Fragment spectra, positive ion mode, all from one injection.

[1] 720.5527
strong (>30%): 184.0734
medium (5-30%): 86.0980 124.9982 163.1667 185.0776 263.1446 [C19H19O+] 314.2201 315.1404 351.1827 577.5096
Call: phosphatidylcholine; PC 31:0; C39H78NO8P; [M+H]+. It comes off at 1.4 min.

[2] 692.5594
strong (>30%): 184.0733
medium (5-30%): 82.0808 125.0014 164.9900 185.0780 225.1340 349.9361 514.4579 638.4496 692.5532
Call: [M+H]+ of PC O-30:0, C38H78NO7P (rule-based lipid annotation). It comes off at 2.0 min.

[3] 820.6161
strong (>30%): 184.0734 753.5970 820.6098
medium (5-30%): 185.0753 634.5298 [C39H73NO3P+ (C9H14O4 lost)] 761.5315 763.5587 [C45H80O7P+ (C3H7N lost)] 764.5693 817.5734 818.5718
Call: [M+H]+ of PC O-40:6, C48H86NO7P (rule-based lipid annotation). It comes off at 2.8 min.

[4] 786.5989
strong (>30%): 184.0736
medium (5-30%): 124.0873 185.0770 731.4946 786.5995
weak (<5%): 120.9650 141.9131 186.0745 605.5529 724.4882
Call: The ion is C44H85NO8P+. Class: Glycerophospholipids. It comes off at 2.9 min.

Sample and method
Mass spectrometer: maXis
Run details: run type: blank; method: C18 reversed-phase, positive ESI, maXis qTOF
Project: Cross Sectional CF Sputum Samples
Keywords: cystic fibrosis, sputum
Accession: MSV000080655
